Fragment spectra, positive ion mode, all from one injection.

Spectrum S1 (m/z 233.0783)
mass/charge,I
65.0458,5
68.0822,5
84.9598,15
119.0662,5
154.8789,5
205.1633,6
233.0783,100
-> No confident match or formula. Elutes at 202 s.

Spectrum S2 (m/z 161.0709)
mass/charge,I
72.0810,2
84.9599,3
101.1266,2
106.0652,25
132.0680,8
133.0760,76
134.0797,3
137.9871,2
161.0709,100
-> Ion C9H9N2O+, likely [M+H]+ of C9H8N2O; structure open. (p = 0.99). Elutes at 169 s.
Ranked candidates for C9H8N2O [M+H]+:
N-(1H-indol-3-yl)formamide, O=CNc1c[nH]c2ccccc12 0.20
4-(1,3-oxazol-5-yl)aniline, Nc1ccc(-c2cnco2)cc1 0.04
none of these 0.76
Assigned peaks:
161.0709: C9H9N2O+ (precursor)
133.0760: C8H9N2+ (CO lost)
132.0680: C8H8N2+•
106.0652: C7H8N+ (C2HNO lost)

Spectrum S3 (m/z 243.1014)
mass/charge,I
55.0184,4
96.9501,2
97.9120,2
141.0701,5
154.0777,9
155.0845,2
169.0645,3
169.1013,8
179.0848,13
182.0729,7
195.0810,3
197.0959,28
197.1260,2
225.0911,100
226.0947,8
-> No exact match. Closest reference: Fenbufen, O=C(O)CCC(=O)c1ccc(-c2ccccc2)cc1 ([M+H]+ 255.1016), shifted by -12.0000 (-C). Ion C15H15O3+, neutral C15H14O3. Treat the relationship as a lead only. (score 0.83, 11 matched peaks). Elutes at 180 s.
Assigned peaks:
225.0911: C15H13O2+ (H2O lost)
197.0959: C14H13O+ (CH2O2 lost)
179.0848: C14H11+ (CH2O2 + H2O lost)
169.1013: C13H13+ (C2H2O3 lost)
169.0645: C12H9O+ (C3H6O2 lost)
155.0845: C12H11+ (C3H4O3 lost)
141.0701: C11H9+ (C4H6O3 lost)
55.0184: C3H3O+ (C12H12O2 lost)

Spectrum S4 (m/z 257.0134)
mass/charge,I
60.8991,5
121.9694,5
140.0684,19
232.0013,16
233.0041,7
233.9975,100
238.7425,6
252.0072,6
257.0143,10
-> No annotation. Elutes at 194 s.

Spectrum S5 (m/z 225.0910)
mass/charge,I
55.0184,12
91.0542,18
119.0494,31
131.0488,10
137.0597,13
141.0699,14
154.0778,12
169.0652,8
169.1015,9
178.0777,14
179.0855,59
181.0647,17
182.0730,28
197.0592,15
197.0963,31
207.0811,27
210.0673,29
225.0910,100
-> The ion is C15H13O2+. (p = 1.00). Elutes at 162 s.
Assigned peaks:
225.0910: C15H13O2+ (precursor)
210.0673: C14H10O2+•
207.0811: C15H11O+ (H2O lost)
197.0963: C14H13O+ (CO lost)
197.0592: C13H9O2+ (C2H4 lost)
182.0730: C13H10O+•
181.0647: C13H9O+ (C2H4O lost)
179.0855: C14H11+ (CH2O2 lost)
178.0777: C14H10+•
169.1015: C13H13+ (C2O2 lost)
169.0652: C12H9O+ (C3H4O lost)
154.0778: C12H10+•
141.0699: C11H9+ (C4H4O2 lost)
137.0597: C8H9O2+ (C7H4 lost)
131.0488: C9H7O+ (C6H6O lost)
119.0494: C8H7O+ (C7H6O lost)
91.0542: C7H7+ (C8H6O2 lost)
55.0184: C3H3O+ (C12H10O lost)

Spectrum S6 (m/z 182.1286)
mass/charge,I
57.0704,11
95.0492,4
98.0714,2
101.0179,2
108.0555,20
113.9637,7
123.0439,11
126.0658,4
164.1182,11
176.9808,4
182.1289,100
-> Ion C9H16N3O+, likely [M+H]+ of C9H15N3O; structure open. Class: Organonitrogen compounds. (p = 0.98). Elutes at 156 s.
Ranked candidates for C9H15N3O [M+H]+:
2,2-dimethyl-N-(1-methylpyrazol-3-yl)propanamide, Cn1ccc(NC(=O)C(C)(C)C)n1 0.39
none of these 0.61
Assigned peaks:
182.1289: C9H16N3O+ (precursor)
164.1182: C9H14N3+ (H2O lost)
126.0658: C5H8N3O+ (C4H8 lost)
108.0555: C5H6N3+ (C4H10O lost)
98.0714: C4H8N3+ (C5H8O lost)
95.0492: C6H7O+ (C3H9N3 lost)
57.0704: C4H9+ (C5H7N3O lost)

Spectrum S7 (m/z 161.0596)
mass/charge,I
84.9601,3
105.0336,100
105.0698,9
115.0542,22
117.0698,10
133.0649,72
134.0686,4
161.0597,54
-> The ion is C10H9O2+. (p = 1.00). Elutes at 186 s.
Assigned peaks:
161.0597: C10H9O2+ (precursor)
133.0649: C9H9O+ (CO lost)
117.0698: C9H9+ (CO2 lost)
115.0542: C9H7+ (CH2O2 lost)
105.0698: C8H9+ (C2O2 lost)
105.0336: C7H5O+ (C3H4O lost)

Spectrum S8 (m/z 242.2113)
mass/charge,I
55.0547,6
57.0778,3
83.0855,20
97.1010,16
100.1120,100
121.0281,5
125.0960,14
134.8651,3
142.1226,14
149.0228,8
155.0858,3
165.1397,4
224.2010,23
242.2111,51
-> Ion C14H28NO2+, likely [M+H]+ of C14H27NO2; structure open. (p = 0.92). Elutes at 243 s.
Ranked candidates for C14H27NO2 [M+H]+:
O=C(CCCCCCCO)NC1CCCCC1 (in silico) 0.15
none of these 0.85
Assigned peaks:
242.2111: C14H28NO2+ (precursor)
224.2010: C14H26NO+ (H2O lost)
142.1226: C8H16NO+ (C6H12O lost)
125.0960: C8H13O+ (C6H15NO lost)
100.1120: C6H14N+ (C8H14O2 lost)
97.1010: C7H13+ (C7H15NO2 lost)
83.0855: C6H11+ (C8H17NO2 lost)
55.0547: C4H7+ (C10H21NO2 lost)

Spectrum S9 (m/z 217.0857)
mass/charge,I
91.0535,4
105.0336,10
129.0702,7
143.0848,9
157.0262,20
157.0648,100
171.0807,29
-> The ion is C13H13O3+. (p = 0.99). Elutes at 185 s.
Assigned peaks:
171.0807: C12H11O+ (CH2O2 lost)
157.0648: C11H9O+ (C2H4O2 lost)
143.0848: C11H11+ (C2H2O3 lost)
129.0702: C10H9+ (C3H4O3 lost)
105.0336: C7H5O+ (C6H8O2 lost)
91.0535: C7H7+ (C6H6O3 lost)

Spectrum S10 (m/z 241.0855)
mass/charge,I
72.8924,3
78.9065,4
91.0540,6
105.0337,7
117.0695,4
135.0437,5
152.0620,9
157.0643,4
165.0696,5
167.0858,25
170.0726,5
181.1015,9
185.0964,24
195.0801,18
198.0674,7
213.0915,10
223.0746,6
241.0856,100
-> The ion is C15H13O3+. (p = 1.00). Elutes at 239 s.
Assigned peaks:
241.0856: C15H13O3+ (precursor)
223.0746: C15H11O2+ (H2O lost)
213.0915: C14H13O2+ (CO lost)
198.0674: C13H10O2+•
195.0801: C14H11O+ (CH2O2 lost)
185.0964: C13H13O+ (C2O2 lost)
170.0726: C12H10O+•
167.0858: C13H11+ (C2H2O3 lost)
165.0696: C13H9+ (C2H4O3 lost)
157.0643: C11H9O+ (C4H4O2 lost)
152.0620: C12H8+•
135.0437: C8H7O2+ (C7H6O lost)
117.0695: C9H9+ (C6H4O3 lost)
105.0337: C7H5O+ (C8H8O2 lost)
91.0540: C7H7+ (C8H6O3 lost)

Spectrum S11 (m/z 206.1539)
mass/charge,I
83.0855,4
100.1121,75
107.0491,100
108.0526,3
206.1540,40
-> Ion C13H20NO+, likely [M+H]+ of C13H19NO; structure open. Class: Phenols. (p = 0.98). Elutes at 167 s.
Ranked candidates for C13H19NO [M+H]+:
2-[(cyclohexylamino)methyl]phenol, Oc1ccccc1CNC1CCCCC1 0.46
none of these 0.54
Assigned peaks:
206.1540: C13H20NO+ (precursor)
107.0491: C7H7O+ (C6H13N lost)
100.1121: C6H14N+ (C7H6O lost)

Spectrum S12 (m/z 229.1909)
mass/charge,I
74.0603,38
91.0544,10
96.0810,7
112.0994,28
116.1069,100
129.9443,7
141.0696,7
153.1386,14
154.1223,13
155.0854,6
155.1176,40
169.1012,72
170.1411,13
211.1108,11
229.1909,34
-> The ion is C12H25N2O2+. (p = 0.95). Elutes at 239 s.
Assigned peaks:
229.1909: C12H25N2O2+ (precursor)
155.1176: C8H15N2O+ (C4H10O lost)
154.1223: C9H16NO+ (C3H9NO lost)
153.1386: C9H17N2+ (C3H8O2 lost)
116.1069: C6H14NO+ (C6H11NO lost)
96.0810: C6H10N+ (C6H15NO2 lost)
91.0544: C7H7+ (C5H18N2O2 lost)
74.0603: C3H8NO+ (C9H17NO lost)

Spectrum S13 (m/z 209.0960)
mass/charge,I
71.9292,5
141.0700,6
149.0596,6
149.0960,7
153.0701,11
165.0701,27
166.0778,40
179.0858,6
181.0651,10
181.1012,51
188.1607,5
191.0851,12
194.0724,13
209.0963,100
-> The ion is C15H13O+. (p = 1.00). Elutes at 169 s.
Assigned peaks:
209.0963: C15H13O+ (precursor)
194.0724: C14H10O+•
191.0851: C15H11+ (H2O lost)
181.1012: C14H13+ (CO lost)
181.0651: C13H9O+ (C2H4 lost)
179.0858: C14H11+ (CH2O lost)
166.0778: C13H10+•
165.0701: C13H9+ (C2H4O lost)
153.0701: C12H9+ (C3H4O lost)
141.0700: C11H9+ (C4H4O lost)

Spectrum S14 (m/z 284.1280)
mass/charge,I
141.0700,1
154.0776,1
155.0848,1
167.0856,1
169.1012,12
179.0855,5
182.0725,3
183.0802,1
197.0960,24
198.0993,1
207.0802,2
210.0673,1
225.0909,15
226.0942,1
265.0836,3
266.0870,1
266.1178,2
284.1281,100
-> The ion is C17H18NO3+. (p = 1.00). Elutes at 188 s.
Assigned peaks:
284.1281: C17H18NO3+ (precursor)
266.1178: C17H16NO2+ (H2O lost)
225.0909: C15H13O2+ (C2H5NO lost)
207.0802: C15H11O+ (C2H7NO2 lost)
197.0960: C14H13O+ (C3H5NO2 lost)
182.0725: C13H10O+•
179.0855: C14H11+ (C3H7NO3 lost)
169.1012: C13H13+ (C4H5NO3 lost)
167.0856: C13H11+ (C4H7NO3 lost)
141.0700: C11H9+ (C6H9NO3 lost)

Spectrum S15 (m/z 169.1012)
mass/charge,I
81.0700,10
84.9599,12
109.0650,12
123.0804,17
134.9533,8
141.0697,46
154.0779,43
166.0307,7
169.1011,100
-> The ion is C13H13+. (p = 1.00). Elutes at 188 s.
Assigned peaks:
169.1011: C13H13+ (precursor)
154.0779: C12H10+•
141.0697: C11H9+ (C2H4 lost)
81.0700: C6H9+ (C7H4 lost)

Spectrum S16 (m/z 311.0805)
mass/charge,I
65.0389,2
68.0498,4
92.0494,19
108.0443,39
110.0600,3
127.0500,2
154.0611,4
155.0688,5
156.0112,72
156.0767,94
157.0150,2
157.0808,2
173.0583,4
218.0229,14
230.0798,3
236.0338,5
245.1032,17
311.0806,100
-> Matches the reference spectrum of Sulfadimethoxine. Formula C12H14N4O4S, ion [M+H]+, structure COc1cc(NS(=O)(=O)c2ccc(N)cc2)nc(OC)n1. Could also be Sulfadoxine (COc1ncnc(NS(=O)(=O)c2ccc(N)cc2)c1OC). Belongs to Benzene and substituted derivatives. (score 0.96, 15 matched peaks). Elutes at 214 s.
Assigned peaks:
311.0806: C12H15N4O4S+ (precursor)
245.1032: C12H13N4O2+ (H2O2S lost)
218.0229: C6H8N3O4S+ (C6H7N lost)
156.0767: C6H10N3O2+ (C6H5NO2S lost)
156.0112: C6H6NO2S+ (C6H9N3O2 lost)
154.0611: C6H8N3O2+ (C6H7NO2S lost)
127.0500: C5H7N2O2+ (C7H8N2O2S lost)
110.0600: C6H8NO+
108.0443: C6H6NO+
92.0494: C6H6N+
68.0498: C4H6N+
65.0389: C5H5+

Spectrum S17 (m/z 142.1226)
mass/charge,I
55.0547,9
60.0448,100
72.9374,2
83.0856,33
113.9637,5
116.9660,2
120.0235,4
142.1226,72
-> Ion C8H16NO+, likely [M+H]+ of C8H15NO; structure open. (p = 0.92). Elutes at 158 s.
Ranked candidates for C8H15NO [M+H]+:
N-Cyclohexylacetamide, CC(=O)NC1CCCCC1 0.47
none of these 0.53
Assigned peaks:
142.1226: C8H16NO+ (precursor)
83.0856: C6H11+ (C2H5NO lost)
60.0448: C2H6NO+ (C6H10 lost)
55.0547: C4H7+ (C4H9NO lost)

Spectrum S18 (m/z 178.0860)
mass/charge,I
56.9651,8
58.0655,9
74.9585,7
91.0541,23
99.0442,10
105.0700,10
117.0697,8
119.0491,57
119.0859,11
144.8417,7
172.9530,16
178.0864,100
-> The ion is C10H12NO2+. (p = 0.99). Elutes at 225 s.
Assigned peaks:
178.0864: C10H12NO2+ (precursor)
119.0859: C9H11+ (CHNO2 lost)
119.0491: C8H7O+ (C2H5NO lost)
117.0697: C9H9+ (CH3NO2 lost)
105.0700: C8H9+ (C2H3NO2 lost)
99.0442: C5H7O2+ (C5H5N lost)
91.0541: C7H7+ (C3H5NO2 lost)
58.0655: C3H8N+ (C7H4O2 lost)

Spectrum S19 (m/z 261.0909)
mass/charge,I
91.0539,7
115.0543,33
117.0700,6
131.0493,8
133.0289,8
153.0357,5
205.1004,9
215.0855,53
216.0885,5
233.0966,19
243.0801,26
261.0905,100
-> The ion is C18H13O2+. (p = 1.00). Elutes at 240 s.
Assigned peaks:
261.0905: C18H13O2+ (precursor)
243.0801: C18H11O+ (H2O lost)
233.0966: C17H13O+ (CO lost)
215.0855: C17H11+ (CH2O2 lost)
205.1004: C16H13+ (C2O2 lost)
133.0289: C8H5O2+ (C10H8 lost)
131.0493: C9H7O+ (C9H6O lost)
115.0543: C9H7+ (C9H6O2 lost)
91.0539: C7H7+ (C11H6O2 lost)

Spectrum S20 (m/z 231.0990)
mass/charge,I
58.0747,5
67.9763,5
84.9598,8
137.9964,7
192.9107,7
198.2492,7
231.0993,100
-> Unknown. Elutes at 181 s.

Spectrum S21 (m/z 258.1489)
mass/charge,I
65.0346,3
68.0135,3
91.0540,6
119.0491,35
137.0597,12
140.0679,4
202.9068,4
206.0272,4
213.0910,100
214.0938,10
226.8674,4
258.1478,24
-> The ion is C16H20NO2+. Class: Benzene and substituted derivatives. (p = 1.00). Elutes at 167 s.
Assigned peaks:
258.1478: C16H20NO2+ (precursor)
213.0910: C14H13O2+ (C2H7N lost)
137.0597: C8H9O2+ (C8H11N lost)
119.0491: C8H7O+ (C8H13NO lost)
91.0540: C7H7+ (C9H13NO2 lost)

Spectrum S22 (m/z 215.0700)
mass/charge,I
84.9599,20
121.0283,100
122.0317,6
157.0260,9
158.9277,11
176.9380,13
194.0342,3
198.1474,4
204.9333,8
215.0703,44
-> Ion C13H11O3+, likely [M+H]+ of C13H10O3; structure open. (p = 0.98). Elutes at 202 s.
Ranked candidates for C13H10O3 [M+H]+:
Phenyl salicylate, O=C(Oc1ccccc1)c1ccccc1O 0.22
4,4'-Dihydroxybenzophenone, O=C(c1ccc(O)cc1)c1ccc(O)cc1 0.19
2,4'-Dihydroxybenzophenone, O=C(c1ccc(O)cc1)c1ccccc1O 0.12
2,2'-Dihydroxybenzophenone, O=C(c1ccccc1O)c1ccccc1O 0.08
none of these 0.39
Assigned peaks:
215.0703: C13H11O3+ (precursor)
121.0283: C7H5O2+ (C6H6O lost)

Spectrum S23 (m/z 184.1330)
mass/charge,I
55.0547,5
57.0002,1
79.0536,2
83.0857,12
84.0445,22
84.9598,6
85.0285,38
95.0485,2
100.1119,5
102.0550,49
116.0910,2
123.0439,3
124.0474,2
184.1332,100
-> The ion is C10H18NO2+. (p = 1.00). Elutes at 157 s.
Assigned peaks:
184.1332: C10H18NO2+ (precursor)
102.0550: C4H8NO2+ (C6H10 lost)
100.1119: C6H14N+ (C4H4O2 lost)
95.0485: C6H7O+ (C4H11NO lost)
85.0285: C4H5O2+ (C6H13N lost)
84.0445: C4H6NO+ (C6H12O lost)
83.0857: C6H11+ (C4H7NO2 lost)
55.0547: C4H7+ (C6H11NO2 lost)

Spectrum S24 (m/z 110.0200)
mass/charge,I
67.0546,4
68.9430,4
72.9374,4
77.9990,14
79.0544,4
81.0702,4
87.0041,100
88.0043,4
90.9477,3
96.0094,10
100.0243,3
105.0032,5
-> No annotation. Elutes at 228 s.

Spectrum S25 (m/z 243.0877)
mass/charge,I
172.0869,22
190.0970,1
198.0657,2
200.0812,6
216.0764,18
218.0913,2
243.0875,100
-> Neutral formula C12H10N4O2 ([M+H]+); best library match lumichrome, SMILES Cc1cc2nc3[nH]c(=O)[nH]c(=O)c3nc2cc1C. Class: Organoheterocyclic compounds / Pteridines and derivatives. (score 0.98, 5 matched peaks). Elutes at 191 s.
Assigned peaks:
243.0875: C12H11N4O2+ (precursor)
216.0764: C11H10N3O2+ (HCN lost)
200.0812: C11H10N3O+ (HNCO lost)
198.0657: C11H8N3O+ (CH3NO lost)
172.0869: C10H10N3+ (C2HNO2 lost)

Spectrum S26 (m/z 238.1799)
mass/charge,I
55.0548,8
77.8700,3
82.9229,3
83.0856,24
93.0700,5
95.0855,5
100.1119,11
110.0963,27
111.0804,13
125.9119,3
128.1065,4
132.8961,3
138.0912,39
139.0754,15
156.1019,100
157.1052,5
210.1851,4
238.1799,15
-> The ion is C14H24NO2+. (p = 0.99). Elutes at 239 s.
Assigned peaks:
238.1799: C14H24NO2+ (precursor)
156.1019: C8H14NO2+ (C6H10 lost)
139.0754: C8H11O2+ (C6H13N lost)
138.0912: C8H12NO+ (C6H12O lost)
128.1065: C7H14NO+ (C7H10O lost)
111.0804: C7H11O+ (C7H13NO lost)
110.0963: C7H12N+ (C7H12O2 lost)
100.1119: C6H14N+ (C8H10O2 lost)
95.0855: C7H11+ (C7H13NO2 lost)
93.0700: C7H9+ (C7H15NO2 lost)
83.0856: C6H11+ (C8H13NO2 lost)
55.0548: C4H7+ (C10H17NO2 lost)

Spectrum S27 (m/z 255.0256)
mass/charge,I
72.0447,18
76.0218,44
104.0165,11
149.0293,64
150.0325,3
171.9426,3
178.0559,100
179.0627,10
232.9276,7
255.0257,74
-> Best ion formula, uncertain: C10H11N2O2S2+. (p = 0.76). Elutes at 171 s.
Assigned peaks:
255.0257: C10H11N2O2S2+ (precursor)
178.0559: C9H10N2S+•
149.0293: C8H7NS+•
104.0165: C3H6NOS+ (C7H5NOS lost)
76.0218: C2H6NS+ (C8H5NO2S lost)
72.0447: C3H6NO+ (C7H5NOS2 lost)

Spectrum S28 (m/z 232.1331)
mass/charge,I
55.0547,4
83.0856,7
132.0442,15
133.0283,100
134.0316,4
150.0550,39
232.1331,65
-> Ion C14H18NO2+, likely [M+H]+ of C14H17NO2; structure open. (p = 0.99). Elutes at 242 s.
Ranked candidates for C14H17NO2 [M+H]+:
3-(cyclohexylamino)-3H-2-benzofuran-1-one, O=C1OC(NC2CCCCC2)c2ccccc21 0.31
2-cyclohexyl-3-hydroxy-3H-isoindol-1-one, O=C1c2ccccc2C(O)N1C1CCCCC1 0.03
none of these 0.66
Assigned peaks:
232.1331: C14H18NO2+ (precursor)
150.0550: C8H8NO2+ (C6H10 lost)
133.0283: C8H5O2+ (C6H13N lost)
132.0442: C8H6NO+ (C6H12O lost)
83.0856: C6H11+ (C8H7NO2 lost)

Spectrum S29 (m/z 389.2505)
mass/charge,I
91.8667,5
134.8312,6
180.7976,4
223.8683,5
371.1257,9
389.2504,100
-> Unassigned. Elutes at 229 s.

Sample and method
Organism or sample type: Marinobacter
Instrument: Q Exactive
Study design: Small molecules were examined in the inhibitory zone of Marinobacter cultures. Cultures appear to be grown with and without 3 mM iron, with A and B series replicates, and compared by LC-MS/MS.
Preparation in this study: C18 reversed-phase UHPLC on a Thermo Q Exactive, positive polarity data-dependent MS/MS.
Title: Bacterial inhibitory zone exp 20190118
Repository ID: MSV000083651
